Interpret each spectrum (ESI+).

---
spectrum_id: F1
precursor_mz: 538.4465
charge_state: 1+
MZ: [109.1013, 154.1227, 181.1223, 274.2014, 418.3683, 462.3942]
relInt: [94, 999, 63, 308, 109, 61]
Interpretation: Composition C32H60NO5+; not identified further. RT = 12.0 min.
Assigned peaks: m/z 462.3942 C29H52NO3+ loss of C3H8O2; m/z 418.3683 C27H48NO2+; m/z 274.2014 C14H28NO4+; m/z 181.1223 C11H17O2+; m/z 154.1227 C9H16NO+; m/z 109.1013 C8H13+

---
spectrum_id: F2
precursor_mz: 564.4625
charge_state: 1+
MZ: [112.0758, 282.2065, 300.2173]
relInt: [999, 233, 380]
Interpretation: Composition C34H62NO5+; not identified further. RT = 12.0 min.
Assigned peaks: m/z 300.2173 C16H30NO4+; m/z 282.2065 C16H28NO3+; m/z 112.0758 C6H10NO+

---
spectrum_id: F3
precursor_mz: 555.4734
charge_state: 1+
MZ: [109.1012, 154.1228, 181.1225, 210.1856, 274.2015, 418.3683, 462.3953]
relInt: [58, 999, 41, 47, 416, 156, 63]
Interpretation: Composition C32H63N2O5+; not identified further. RT = 12.0 min.
Assigned peaks: m/z 462.3953 C29H52NO3+ loss of C3H11NO2; m/z 274.2015 C14H28NO4+; m/z 210.1856 C13H24NO+; m/z 181.1225 C11H17O2+; m/z 154.1228 C9H16NO+; m/z 109.1012 C8H13+

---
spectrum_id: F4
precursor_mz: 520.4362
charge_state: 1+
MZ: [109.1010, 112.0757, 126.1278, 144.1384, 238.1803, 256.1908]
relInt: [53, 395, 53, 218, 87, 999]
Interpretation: Best ion formula, uncertain: C32H58NO4+. RT = 12.0 min.
Assigned peaks: m/z 256.1908 C14H26NO3+; m/z 238.1803 C14H24NO2+; m/z 144.1384 C8H18NO+; m/z 126.1278 C8H16N+; m/z 112.0757 C6H10NO+; m/z 109.1010 C8H13+

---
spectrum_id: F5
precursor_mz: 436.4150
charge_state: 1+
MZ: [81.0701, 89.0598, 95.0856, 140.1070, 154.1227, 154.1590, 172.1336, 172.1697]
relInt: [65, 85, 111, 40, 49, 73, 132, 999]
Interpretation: Composition C28H54NO2+; not identified further. RT = 12.0 min.
Assigned peaks: m/z 172.1697 C10H22NO+; m/z 172.1336 C9H18NO2+; m/z 154.1590 C10H20N+; m/z 154.1227 C9H16NO+; m/z 140.1070 C8H14NO+; m/z 95.0856 C7H11+; m/z 81.0701 C6H9+

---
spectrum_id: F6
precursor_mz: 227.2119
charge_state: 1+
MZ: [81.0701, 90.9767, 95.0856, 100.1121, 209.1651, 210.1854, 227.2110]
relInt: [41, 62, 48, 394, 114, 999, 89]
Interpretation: Ion C13H27N2O+, likely [M+H]+ of C13H26N2O; structure open. RT = 12.0 min.
Assigned peaks: m/z 227.2110 C13H27N2O+ (precursor); m/z 210.1854 C13H24NO+ loss of NH3; m/z 100.1121 C6H14N+; m/z 95.0856 C7H11+; m/z 81.0701 C6H9+

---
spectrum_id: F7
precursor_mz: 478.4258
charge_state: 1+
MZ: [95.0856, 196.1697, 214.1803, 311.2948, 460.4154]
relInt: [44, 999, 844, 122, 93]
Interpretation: Composition C30H56NO3+; not identified further. Class: Fatty Acyls. RT = 12.1 min.
Assigned peaks: m/z 460.4154 C30H54NO2+ loss of H2O; m/z 311.2948 C20H39O2+; m/z 214.1803 C12H24NO2+; m/z 196.1697 C12H22NO+; m/z 95.0856 C7H11+

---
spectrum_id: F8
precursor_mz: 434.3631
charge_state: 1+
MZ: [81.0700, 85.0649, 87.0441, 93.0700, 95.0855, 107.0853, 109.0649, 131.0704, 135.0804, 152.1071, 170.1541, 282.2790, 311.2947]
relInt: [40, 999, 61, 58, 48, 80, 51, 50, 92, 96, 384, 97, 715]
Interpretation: Composition C27H48NO3+; not identified further. RT = 12.1 min.
Assigned peaks: m/z 311.2947 C20H39O2+; m/z 282.2790 C18H36NO+; m/z 170.1541 C10H20NO+; m/z 152.1071 C9H14NO+; m/z 135.0804 C9H11O+; m/z 131.0704 C6H11O3+; m/z 109.0649 C7H9O+; m/z 107.0853 C8H11+; m/z 95.0855 C7H11+; m/z 93.0700 C7H9+; m/z 87.0441 C4H7O2+; m/z 85.0649 C5H9O+; m/z 81.0700 C6H9+

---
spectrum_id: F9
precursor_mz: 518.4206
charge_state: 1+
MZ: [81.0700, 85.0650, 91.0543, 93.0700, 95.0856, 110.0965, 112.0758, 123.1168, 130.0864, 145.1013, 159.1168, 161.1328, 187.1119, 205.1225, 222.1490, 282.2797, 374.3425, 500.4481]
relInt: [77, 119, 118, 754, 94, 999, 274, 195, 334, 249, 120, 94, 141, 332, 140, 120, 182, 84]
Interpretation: Composition C32H56NO4+; not identified further. RT = 12.1 min.
Assigned peaks: m/z 374.3425 C25H44NO+; m/z 282.2797 C18H36NO+; m/z 222.1490 C13H20NO2+; m/z 205.1225 C13H17O2+; m/z 187.1119 C13H15O+; m/z 161.1328 C12H17+; m/z 159.1168 C12H15+; m/z 145.1013 C11H13+; m/z 130.0864 C6H12NO2+; m/z 123.1168 C9H15+; m/z 112.0758 C6H10NO+; m/z 110.0965 C7H12N+; m/z 95.0856 C7H11+; m/z 93.0700 C7H9+; m/z 91.0543 C7H7+; m/z 85.0650 C5H9O+; m/z 81.0700 C6H9+

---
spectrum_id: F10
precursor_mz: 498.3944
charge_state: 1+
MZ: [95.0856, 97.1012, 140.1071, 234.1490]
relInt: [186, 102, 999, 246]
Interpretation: Composition C32H52NO3+; not identified further. RT = 12.2 min.
Assigned peaks: m/z 234.1490 C14H20NO2+; m/z 140.1071 C8H14NO+; m/z 97.1012 C7H13+; m/z 95.0856 C7H11+

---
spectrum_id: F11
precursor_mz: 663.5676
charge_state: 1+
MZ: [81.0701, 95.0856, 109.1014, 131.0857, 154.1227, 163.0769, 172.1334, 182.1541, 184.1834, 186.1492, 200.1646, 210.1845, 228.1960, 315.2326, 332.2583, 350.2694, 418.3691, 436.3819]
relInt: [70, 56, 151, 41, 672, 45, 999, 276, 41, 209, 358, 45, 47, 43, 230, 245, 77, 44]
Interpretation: Formula only (level 4): ion C40H75N2O5+; adduct uncertain. RT = 12.3 min.
Assigned peaks: m/z 418.3691 C27H48NO2+; m/z 350.2694 C21H36NO3+; m/z 332.2583 C21H34NO2+; m/z 315.2326 C21H31O2+; m/z 228.1960 C13H26NO2+; m/z 210.1845 C13H24NO+; m/z 200.1646 C11H22NO2+; m/z 186.1492 C10H20NO2+; m/z 182.1541 C11H20NO+; m/z 172.1334 C9H18NO2+; m/z 154.1227 C9H16NO+; m/z 131.0857 C10H11+; m/z 109.1014 C8H13+; m/z 95.0856 C7H11+; m/z 81.0701 C6H9+

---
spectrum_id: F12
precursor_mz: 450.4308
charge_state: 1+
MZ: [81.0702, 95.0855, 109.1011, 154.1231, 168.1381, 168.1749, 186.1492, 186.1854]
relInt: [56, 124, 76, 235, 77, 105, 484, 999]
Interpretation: Composition C29H56NO2+; not identified further. RT = 12.3 min.
Assigned peaks: m/z 186.1854 C11H24NO+; m/z 186.1492 C10H20NO2+; m/z 168.1749 C11H22N+; m/z 168.1381 C10H18NO+; m/z 154.1231 C9H16NO+; m/z 109.1011 C8H13+; m/z 95.0855 C7H11+; m/z 81.0702 C6H9+

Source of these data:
Source given for the study: environmental samples
Mass spectrometer: Q Exactive
Study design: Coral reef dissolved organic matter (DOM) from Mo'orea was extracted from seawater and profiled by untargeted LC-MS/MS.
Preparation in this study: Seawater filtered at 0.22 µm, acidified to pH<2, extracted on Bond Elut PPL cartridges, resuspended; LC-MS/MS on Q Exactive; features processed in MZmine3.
Setting: coral reef, Mo'orea
Method: Q Exactive LC-MS/MS, PPL extract
Material: seawater DOM (PPL extract)
Dataset: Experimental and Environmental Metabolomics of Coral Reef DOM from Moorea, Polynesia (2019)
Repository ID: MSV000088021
